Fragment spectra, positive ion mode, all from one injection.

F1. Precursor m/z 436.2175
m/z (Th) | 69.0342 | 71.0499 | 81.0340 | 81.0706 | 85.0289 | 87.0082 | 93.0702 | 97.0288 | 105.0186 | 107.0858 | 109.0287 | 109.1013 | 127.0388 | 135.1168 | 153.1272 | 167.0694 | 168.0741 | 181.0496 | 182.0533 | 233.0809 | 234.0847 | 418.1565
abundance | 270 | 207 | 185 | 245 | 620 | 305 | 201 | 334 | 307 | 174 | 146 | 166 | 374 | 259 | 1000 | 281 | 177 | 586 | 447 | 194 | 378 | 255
Ion C19H34NO10+, likely [M+NH4]+ of C19H30O10; structure open. Confidence 0.94. Energy setting: 27.5.
Peak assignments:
- 69.0342 C4H5O+
- 71.0499 C4H7O+
- 81.0340 C5H5O+
- 81.0706 C6H9+
- 85.0289 C4H5O2+
- 87.0082 C3H3O3+
- 93.0702 C7H9+
- 97.0288 C5H5O2+
- 105.0186 C3H5O4+
- 107.0858 C8H11+
- 109.0287 C6H5O2+
- 109.1013 C8H13+
- 127.0388 C6H7O3+
- 135.1168 C10H15+
- 153.1272 C10H17O+
- 181.0496 C9H9O4+
- 233.0809 C13H13O4+
Structure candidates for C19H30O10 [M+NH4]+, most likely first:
- CC(C)C1=C(OC2OC(COC(=O)CC(=O)O)C(O)C(O)C2O)CC(C)(O)CC1: 0.08
- CC(C)C1=CC(OC2OC(COC(=O)CC(=O)O)C(O)C(O)C2O)C(C)(O)CC1: 0.07
- something else: 0.85

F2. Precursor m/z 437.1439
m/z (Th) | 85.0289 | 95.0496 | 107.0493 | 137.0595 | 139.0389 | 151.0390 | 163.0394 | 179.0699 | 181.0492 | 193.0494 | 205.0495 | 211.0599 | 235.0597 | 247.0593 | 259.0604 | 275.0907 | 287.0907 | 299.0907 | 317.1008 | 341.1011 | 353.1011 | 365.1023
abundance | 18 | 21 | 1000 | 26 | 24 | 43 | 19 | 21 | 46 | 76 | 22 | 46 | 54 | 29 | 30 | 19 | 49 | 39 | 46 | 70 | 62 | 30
C21H24O10, seen as [M+H]+. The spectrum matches Nothofagin, O=C(CCc1ccc(O)cc1)c1c(O)cc(O)c(C2OC(CO)C(O)C(O)C2O)c1O (MSI level 2). The isomer Phloridzin (O=C(CCc1ccc(O)cc1)c1c(O)cc(O)cc1OC1OC(CO)C(O)C(O)C1O) fits about as well. Belongs to Phenylpropanoids and polyketides > Linear 1,3-diarylpropanoids. Energy setting: 27.5.
Peak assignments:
- 85.0289 C4H5O2+
- 95.0496 C6H7O+
- 107.0493 C7H7O+
- 139.0389 C7H7O3+
- 151.0390 C8H7O3+
- 163.0394 C9H7O3+
- 181.0492 C9H9O4+
- 193.0494 C10H9O4+
- 205.0495 C11H9O4+
- 211.0599 C10H11O5+
- 235.0597 C12H11O5+
- 247.0593 C13H11O5+ (loss of C8H14O5)
- 259.0604 C14H11O5+ (loss of C7H14O5)
- 275.0907 C15H15O5+ (loss of C6H10O5)
- 287.0907 C16H15O5+ (loss of C5H10O5)
- 299.0907 C17H15O5+ (loss of C4H10O5)
- 317.1008 C17H17O6+ (loss of C4H8O4)
- 341.1011 C19H17O6+ (loss of C2H8O4)
- 353.1011 C20H17O6+ (loss of CH8O4)
- 365.1023 C21H17O6+ (loss of H8O4)

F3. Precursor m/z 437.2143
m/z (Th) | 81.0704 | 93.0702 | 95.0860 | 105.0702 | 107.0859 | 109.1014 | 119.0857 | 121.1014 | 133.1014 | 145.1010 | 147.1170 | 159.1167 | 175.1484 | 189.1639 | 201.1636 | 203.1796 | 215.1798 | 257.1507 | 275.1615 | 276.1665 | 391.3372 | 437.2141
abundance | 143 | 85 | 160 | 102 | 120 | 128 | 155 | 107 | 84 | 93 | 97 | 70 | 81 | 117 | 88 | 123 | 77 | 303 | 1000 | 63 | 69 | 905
Ion C21H34NaO8+, likely [M+Na]+ of C21H34O8; structure open. Confidence 0.96. Energy setting: 27.5.
Peak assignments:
- 81.0704 C6H9+
- 93.0702 C7H9+
- 95.0860 C7H11+
- 105.0702 C8H9+
- 107.0859 C8H11+
- 109.1014 C8H13+
- 119.0857 C9H11+
- 121.1014 C9H13+
- 133.1014 C10H13+
- 145.1010 C11H13+
- 147.1170 C11H15+
- 159.1167 C12H15+
- 175.1484 C13H19+
- 189.1639 C14H21+
- 201.1636 C15H21+
- 203.1796 C15H23+
- 215.1798 C16H23+
- 257.1507 C15H22NaO2+ (loss of C6H12O6)
- 275.1615 C15H24NaO3+ (loss of C6H10O5)
- 437.2141 C21H34NaO8+ (precursor)

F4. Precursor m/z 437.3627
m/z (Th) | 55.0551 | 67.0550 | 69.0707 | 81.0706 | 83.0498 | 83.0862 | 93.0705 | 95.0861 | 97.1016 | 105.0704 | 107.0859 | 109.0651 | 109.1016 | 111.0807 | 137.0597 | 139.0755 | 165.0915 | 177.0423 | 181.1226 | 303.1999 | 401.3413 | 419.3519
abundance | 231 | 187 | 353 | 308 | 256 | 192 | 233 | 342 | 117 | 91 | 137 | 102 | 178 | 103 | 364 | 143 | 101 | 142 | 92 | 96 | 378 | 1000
Ion formula C27H49O4+; adduct and structure open. Confidence 0.99. Energy setting: 27.5.
Peak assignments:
- 55.0551 C4H7+
- 67.0550 C5H7+
- 69.0707 C5H9+
- 81.0706 C6H9+
- 83.0498 C5H7O+
- 83.0862 C6H11+
- 93.0705 C7H9+
- 95.0861 C7H11+
- 97.1016 C7H13+
- 105.0704 C8H9+
- 107.0859 C8H11+
- 109.0651 C7H9O+
- 109.1016 C8H13+
- 111.0807 C7H11O+
- 137.0597 C8H9O2+
- 139.0755 C8H11O2+
- 165.0915 C10H13O2+
- 181.1226 C11H17O2+
- 401.3413 C27H45O2+ (loss of 2 H2O)
- 419.3519 C27H47O3+ (loss of H2O)

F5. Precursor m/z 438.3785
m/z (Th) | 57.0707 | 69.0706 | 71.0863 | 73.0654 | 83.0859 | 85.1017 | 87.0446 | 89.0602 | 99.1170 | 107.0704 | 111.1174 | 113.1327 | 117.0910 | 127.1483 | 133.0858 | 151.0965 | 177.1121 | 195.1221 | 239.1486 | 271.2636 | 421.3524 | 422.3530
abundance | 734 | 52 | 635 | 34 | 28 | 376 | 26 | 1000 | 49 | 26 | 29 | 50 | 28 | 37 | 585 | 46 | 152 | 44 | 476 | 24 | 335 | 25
Ion C23H52NO6+, likely [M+NH4]+ of C23H48O6; structure open. Likely class: Organooxygen compounds. Confidence 0.99. Energy setting: 27.5.
Peak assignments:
- 57.0707 C4H9+
- 69.0706 C5H9+
- 71.0863 C5H11+
- 85.1017 C6H13+
- 99.1170 C7H15+
- 113.1327 C8H17+
- 151.0965 C6H15O4+
- 195.1221 C8H19O5+
- 239.1486 C10H23O6+ (loss of C13H29N)
- 421.3524 C23H49O6+ (loss of NH3)
Structure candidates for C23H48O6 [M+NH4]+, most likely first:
- 2-[2-[2-[2-(2-tridecoxyethoxy)ethoxy]ethoxy]ethoxy]ethanol, CCCCCCCCCCCCCOCCOCCOCCOCCOCCO: 0.30
- something else: 0.70

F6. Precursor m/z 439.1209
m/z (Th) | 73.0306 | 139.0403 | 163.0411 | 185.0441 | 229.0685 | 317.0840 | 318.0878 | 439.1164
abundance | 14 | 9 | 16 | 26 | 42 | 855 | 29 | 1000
Not annotated. Energy setting: 27.5.

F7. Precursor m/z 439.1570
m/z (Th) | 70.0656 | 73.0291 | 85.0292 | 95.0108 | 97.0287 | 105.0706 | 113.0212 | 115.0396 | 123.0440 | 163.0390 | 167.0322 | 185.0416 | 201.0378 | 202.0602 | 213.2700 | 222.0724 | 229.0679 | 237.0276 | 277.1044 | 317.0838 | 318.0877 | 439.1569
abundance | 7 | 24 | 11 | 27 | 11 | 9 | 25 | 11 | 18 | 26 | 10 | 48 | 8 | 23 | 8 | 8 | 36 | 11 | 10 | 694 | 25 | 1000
Ion C19H28NaO10+, likely [M+Na]+ of C19H28O10; structure open. Confidence 0.95. Energy setting: 27.5.
Peak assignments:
- 185.0416 C6H10NaO5+
- 229.0679 C8H14NaO6+
- 317.0838 C11H18NaO9+ (loss of C8H10O)
- 439.1569 C19H28NaO10+ (precursor)

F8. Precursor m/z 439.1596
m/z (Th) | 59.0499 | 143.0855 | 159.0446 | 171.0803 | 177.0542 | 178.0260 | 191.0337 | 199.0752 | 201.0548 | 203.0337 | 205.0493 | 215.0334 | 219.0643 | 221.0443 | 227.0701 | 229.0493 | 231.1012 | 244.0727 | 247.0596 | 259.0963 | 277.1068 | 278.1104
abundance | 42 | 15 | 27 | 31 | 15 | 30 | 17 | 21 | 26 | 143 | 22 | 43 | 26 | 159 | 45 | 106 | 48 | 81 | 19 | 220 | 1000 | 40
Ion C21H27O10+, likely [M+H]+ of C21H26O10; structure open. Confidence 0.99. Energy setting: 27.5.
Peak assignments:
- 59.0499 C3H7O+
- 203.0337 C11H7O4+
- 215.0334 C12H7O4+
- 221.0443 C11H9O5+
- 227.0701 C14H11O3+
- 229.0493 C13H9O4+
- 231.1012 C14H15O3+
- 259.0963 C15H15O4+ (loss of C6H12O6)
- 277.1068 C15H17O5+ (loss of C6H10O5)

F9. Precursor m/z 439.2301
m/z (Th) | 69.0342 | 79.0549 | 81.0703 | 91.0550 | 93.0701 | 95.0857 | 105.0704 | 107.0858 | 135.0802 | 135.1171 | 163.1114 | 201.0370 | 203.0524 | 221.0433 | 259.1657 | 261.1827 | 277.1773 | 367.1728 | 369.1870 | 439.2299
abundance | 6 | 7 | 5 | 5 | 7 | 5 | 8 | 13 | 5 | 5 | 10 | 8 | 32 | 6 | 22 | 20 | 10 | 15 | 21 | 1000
Ion C21H36NaO8+, likely [M+Na]+ of C21H36O8; structure open. Confidence 0.99. Energy setting: 27.5.
Peak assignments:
- 69.0342 C4H5O+
- 79.0549 C6H7+
- 81.0703 C6H9+
- 91.0550 C7H7+
- 93.0701 C7H9+
- 95.0857 C7H11+
- 105.0704 C8H9+
- 107.0858 C8H11+
- 135.0802 C9H11O+
- 135.1171 C10H15+
- 163.1114 C11H15O+
- 201.0370 C6H10NaO6+
- 203.0524 C6H12NaO6+
- 221.0433 C9H10NaO5+
- 261.1827 C15H26NaO2+ (loss of C6H10O6)
- 277.1773 C15H26NaO3+ (loss of C6H10O5)
- 367.1728 C17H28NaO7+ (loss of C4H8O)
- 369.1870 C17H30NaO7+ (loss of C4H6O)
- 439.2299 C21H36NaO8+ (precursor)
Structure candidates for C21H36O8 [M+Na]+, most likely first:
- C=CC(C)(O)CC=CC1(C)CCC(C(C)(C)OC2OC(CO)C(O)C(O)C2O)O1: 0.16
- something else: 0.84

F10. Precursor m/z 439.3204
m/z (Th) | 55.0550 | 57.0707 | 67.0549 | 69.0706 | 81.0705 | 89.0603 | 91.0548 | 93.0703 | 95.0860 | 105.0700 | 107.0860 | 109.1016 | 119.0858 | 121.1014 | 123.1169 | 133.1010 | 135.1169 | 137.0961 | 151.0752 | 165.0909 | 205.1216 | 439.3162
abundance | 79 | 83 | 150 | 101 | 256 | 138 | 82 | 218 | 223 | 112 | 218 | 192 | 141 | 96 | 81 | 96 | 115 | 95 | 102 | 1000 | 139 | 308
Ion formula C29H43O3+; adduct and structure open. Likely class: Prenol lipids. Confidence 1.00. Energy setting: 27.5.
Peak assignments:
- 55.0550 C4H7+
- 57.0707 C4H9+
- 67.0549 C5H7+
- 69.0706 C5H9+
- 81.0705 C6H9+
- 91.0548 C7H7+
- 93.0703 C7H9+
- 95.0860 C7H11+
- 105.0700 C8H9+
- 107.0860 C8H11+
- 109.1016 C8H13+
- 119.0858 C9H11+
- 121.1014 C9H13+
- 123.1169 C9H15+
- 133.1010 C10H13+
- 135.1169 C10H15+
- 137.0961 C9H13O+
- 151.0752 C9H11O2+
- 165.0909 C10H13O2+
- 205.1216 C13H17O2+
- 439.3162 C29H43O3+ (precursor)

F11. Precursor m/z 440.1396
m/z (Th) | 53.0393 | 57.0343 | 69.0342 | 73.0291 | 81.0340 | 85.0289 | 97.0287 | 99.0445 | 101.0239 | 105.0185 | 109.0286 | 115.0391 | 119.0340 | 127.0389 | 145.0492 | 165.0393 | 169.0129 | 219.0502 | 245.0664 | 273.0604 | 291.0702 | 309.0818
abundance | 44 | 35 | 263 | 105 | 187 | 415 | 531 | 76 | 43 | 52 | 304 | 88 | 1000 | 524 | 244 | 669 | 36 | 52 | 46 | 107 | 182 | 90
Tentative composition C16H26NO13+. Confidence 0.66. Energy setting: 27.5.
Peak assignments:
- 53.0393 C4H5+
- 69.0342 C4H5O+
- 73.0291 C3H5O2+
- 81.0340 C5H5O+
- 85.0289 C4H5O2+
- 97.0287 C5H5O2+
- 99.0445 C5H7O2+
- 101.0239 C4H5O3+
- 105.0185 C3H5O4+
- 109.0286 C6H5O2+
- 115.0391 C5H7O3+
- 119.0340 C4H7O4+
- 127.0389 C6H7O3+
- 145.0492 C6H9O4+
- 165.0393 C5H9O6+
- 219.0502 C8H11O7+
- 245.0664 C10H13O7+ (loss of C6H13NO6)
- 273.0604 C11H13O8+ (loss of C5H13NO5)
- 291.0702 C11H15O9+ (loss of C5H11NO4)
- 309.0818 C11H17O10+ (loss of C5H9NO3)

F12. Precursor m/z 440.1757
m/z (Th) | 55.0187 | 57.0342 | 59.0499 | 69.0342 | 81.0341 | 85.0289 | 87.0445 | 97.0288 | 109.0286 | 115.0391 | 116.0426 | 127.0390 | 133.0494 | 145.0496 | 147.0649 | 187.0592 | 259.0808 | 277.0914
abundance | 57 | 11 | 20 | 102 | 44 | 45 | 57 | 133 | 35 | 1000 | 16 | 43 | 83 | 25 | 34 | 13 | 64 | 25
Ion formula C17H30NO12+; adduct and structure open. Confidence 0.90. Energy setting: 27.5.
Peak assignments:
- 55.0187 C3H3O+
- 69.0342 C4H5O+
- 81.0341 C5H5O+
- 85.0289 C4H5O2+
- 87.0445 C4H7O2+
- 97.0288 C5H5O2+
- 115.0391 C5H7O3+
- 127.0390 C6H7O3+
- 133.0494 C5H9O4+
- 259.0808 C11H15O7+ (loss of C6H15NO5)

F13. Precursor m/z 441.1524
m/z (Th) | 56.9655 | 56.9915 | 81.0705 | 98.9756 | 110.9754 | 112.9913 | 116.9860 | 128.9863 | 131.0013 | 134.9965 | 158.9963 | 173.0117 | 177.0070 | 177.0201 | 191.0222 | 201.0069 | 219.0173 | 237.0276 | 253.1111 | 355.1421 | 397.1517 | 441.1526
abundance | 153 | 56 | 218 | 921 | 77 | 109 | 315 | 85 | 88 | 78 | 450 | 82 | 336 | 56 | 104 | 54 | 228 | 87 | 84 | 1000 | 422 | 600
No annotation. Energy setting: 27.5.

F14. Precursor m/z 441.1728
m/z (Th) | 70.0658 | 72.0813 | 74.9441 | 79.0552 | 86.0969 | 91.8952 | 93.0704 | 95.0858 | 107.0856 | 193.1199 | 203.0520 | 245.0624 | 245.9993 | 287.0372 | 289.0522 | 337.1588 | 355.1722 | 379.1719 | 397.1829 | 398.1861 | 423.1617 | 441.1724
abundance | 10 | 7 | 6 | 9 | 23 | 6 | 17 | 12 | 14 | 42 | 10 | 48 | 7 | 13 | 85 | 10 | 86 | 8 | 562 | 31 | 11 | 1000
Ion C19H30NaO10+, likely [M+Na]+ of C19H30O10; structure open. Confidence 0.97. Energy setting: 27.5.
Peak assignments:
- 193.1199 C10H18NaO2+
- 245.0624 C8H14NaO7+ (loss of C11H16O3)
- 289.0522 C9H14NaO9+ (loss of C10H16O)
- 355.1722 C16H28NaO7+ (loss of C3H2O3)
- 397.1829 C18H30NaO8+ (loss of CO2)
- 441.1724 C19H30NaO10+ (precursor)

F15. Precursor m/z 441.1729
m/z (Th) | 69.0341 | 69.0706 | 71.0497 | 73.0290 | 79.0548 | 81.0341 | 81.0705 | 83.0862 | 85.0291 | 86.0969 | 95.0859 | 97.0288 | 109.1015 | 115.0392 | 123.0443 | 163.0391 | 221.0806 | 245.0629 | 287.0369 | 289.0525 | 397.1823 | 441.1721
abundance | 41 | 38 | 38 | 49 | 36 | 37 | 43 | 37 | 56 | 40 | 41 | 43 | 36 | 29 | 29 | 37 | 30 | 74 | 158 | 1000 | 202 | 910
Ion C19H30NaO10+, likely [M+Na]+ of C19H30O10; structure open. Confidence 0.99. Energy setting: 27.5.
Peak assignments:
- 69.0341 C4H5O+
- 73.0290 C3H5O2+
- 81.0705 C6H9+
- 85.0291 C4H5O2+
- 95.0859 C7H11+
- 97.0288 C5H5O2+
- 245.0629 C8H14NaO7+ (loss of C11H16O3)
- 287.0369 C9H12NaO9+ (loss of C10H18O)
- 289.0525 C9H14NaO9+ (loss of C10H16O)
- 397.1823 C18H30NaO8+ (loss of CO2)
- 441.1721 C19H30NaO10+ (precursor)

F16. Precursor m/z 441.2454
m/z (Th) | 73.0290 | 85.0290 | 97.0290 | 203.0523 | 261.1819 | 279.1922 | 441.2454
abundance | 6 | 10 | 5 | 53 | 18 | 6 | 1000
Ion C21H38NaO8+, likely [M+Na]+ of C21H38O8; structure open. Confidence 0.96. Energy setting: 27.5.
Peak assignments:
- 73.0290 C3H5O2+
- 85.0290 C4H5O2+
- 97.0290 C5H5O2+
- 203.0523 C6H12NaO6+
- 261.1819 C15H26NaO2+ (loss of C6H12O6)
- 279.1922 C15H28NaO3+ (loss of C6H10O5)
- 441.2454 C21H38NaO8+ (precursor)

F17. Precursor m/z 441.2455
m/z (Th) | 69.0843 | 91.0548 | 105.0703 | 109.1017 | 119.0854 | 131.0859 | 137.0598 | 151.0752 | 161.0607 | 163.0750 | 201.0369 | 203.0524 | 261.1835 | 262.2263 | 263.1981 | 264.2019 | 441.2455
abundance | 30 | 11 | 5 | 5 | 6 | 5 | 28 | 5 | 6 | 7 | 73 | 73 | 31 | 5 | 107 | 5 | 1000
Ion C21H38NaO8+, likely [M+Na]+ of C21H38O8; structure open. Confidence 0.95. Energy setting: 27.5.
Peak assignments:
- 91.0548 C7H7+
- 105.0703 C8H9+
- 109.1017 C8H13+
- 119.0854 C9H11+
- 131.0859 C10H11+
- 137.0598 C8H9O2+
- 151.0752 C9H11O2+
- 161.0607 C10H9O2+
- 163.0750 C10H11O2+
- 201.0369 C6H10NaO6+
- 203.0524 C6H12NaO6+
- 261.1835 C15H26NaO2+ (loss of C6H12O6)
- 263.1981 C15H28NaO2+ (loss of C6H10O6)
- 441.2455 C21H38NaO8+ (precursor)

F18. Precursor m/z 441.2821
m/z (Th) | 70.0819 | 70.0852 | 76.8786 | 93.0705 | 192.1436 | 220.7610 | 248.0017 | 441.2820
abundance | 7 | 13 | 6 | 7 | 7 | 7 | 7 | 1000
No confident match or formula. Energy setting: 27.5.

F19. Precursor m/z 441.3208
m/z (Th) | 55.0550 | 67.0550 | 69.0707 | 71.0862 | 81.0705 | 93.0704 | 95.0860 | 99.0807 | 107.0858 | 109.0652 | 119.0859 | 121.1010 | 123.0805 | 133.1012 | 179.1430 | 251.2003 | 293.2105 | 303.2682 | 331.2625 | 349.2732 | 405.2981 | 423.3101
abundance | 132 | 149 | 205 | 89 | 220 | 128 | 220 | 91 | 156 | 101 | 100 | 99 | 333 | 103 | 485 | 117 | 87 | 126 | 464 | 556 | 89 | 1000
Ion C25H45O6+, likely [M+H]+ of C25H44O6; structure open. Confidence 0.94. Energy setting: 27.5.
Peak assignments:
- 55.0550 C4H7+
- 67.0550 C5H7+
- 69.0707 C5H9+
- 71.0862 C5H11+
- 81.0705 C6H9+
- 93.0704 C7H9+
- 95.0860 C7H11+
- 99.0807 C6H11O+
- 107.0858 C8H11+
- 109.0652 C7H9O+
- 119.0859 C9H11+
- 121.1010 C9H13+
- 123.0805 C8H11O+
- 133.1012 C10H13+
- 179.1430 C12H19O+
- 251.2003 C16H27O2+ (loss of C9H18O4)
- 293.2105 C18H29O3+ (loss of C7H16O3)
- 303.2682 C21H35O+ (loss of C4H10O5)
- 331.2625 C22H35O2+ (loss of C3H10O4)
- 349.2732 C22H37O3+ (loss of C3H8O3)
- 423.3101 C25H43O5+ (loss of H2O)
Structure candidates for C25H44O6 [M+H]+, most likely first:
- 2,3-dihydroxypropyl (Z)-9,10-diacetyloctadec-9-enoate, CCCCCCCCC(C(C)=O)=C(CCCCCCCC(=O)OCC(O)CO)C(C)=O: 0.11
- something else: 0.89

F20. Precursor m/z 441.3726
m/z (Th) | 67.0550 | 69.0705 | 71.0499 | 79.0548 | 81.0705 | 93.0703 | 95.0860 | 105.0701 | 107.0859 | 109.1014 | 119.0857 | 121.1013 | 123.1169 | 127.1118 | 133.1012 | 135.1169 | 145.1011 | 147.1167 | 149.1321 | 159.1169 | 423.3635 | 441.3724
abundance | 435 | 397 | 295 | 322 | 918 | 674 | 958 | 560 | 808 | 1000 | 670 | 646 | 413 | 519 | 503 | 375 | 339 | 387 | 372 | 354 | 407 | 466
Ion formula C30H49O2+; adduct and structure open. Likely class: Prenol lipids. Confidence 1.00. Energy setting: 27.5.
Peak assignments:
- 67.0550 C5H7+
- 69.0705 C5H9+
- 71.0499 C4H7O+
- 79.0548 C6H7+
- 81.0705 C6H9+
- 93.0703 C7H9+
- 95.0860 C7H11+
- 105.0701 C8H9+
- 107.0859 C8H11+
- 109.1014 C8H13+
- 119.0857 C9H11+
- 121.1013 C9H13+
- 123.1169 C9H15+
- 127.1118 C8H15O+
- 133.1012 C10H13+
- 135.1169 C10H15+
- 145.1011 C11H13+
- 147.1167 C11H15+
- 149.1321 C11H17+
- 159.1169 C12H15+
- 423.3635 C30H47O+ (loss of H2O)
- 441.3724 C30H49O2+ (precursor)
Structure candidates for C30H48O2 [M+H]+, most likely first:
- allobetulone, CC1(C)CCC23CCC4(C)C(CCC5C6(C)CCC(=O)C(C)(C)C6CCC54C)C2C1OC3: 0.08
- Betulinaldehyde, C=C(C)C1CCC2(C=O)CCC3(C)C(CCC4C5(C)CCC(O)C(C)(C)C5CCC43C)C12: 0.04
- CC1(C)CCC23CCC4(C)C(CCC5C6(C)C(=O)CCC(C)(C)C6CCC54C)C2C1OC3: 0.04
- C=C(C=O)C1CCC2(C)CCC3(C)C(CCC4C5(C)CCC(O)C(C)(C)C5CCC43C)C12: 0.03
- something else: 0.81

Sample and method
Source given for the study: Clematis chinensis
Mass spectrometer: Q Exactive
Title: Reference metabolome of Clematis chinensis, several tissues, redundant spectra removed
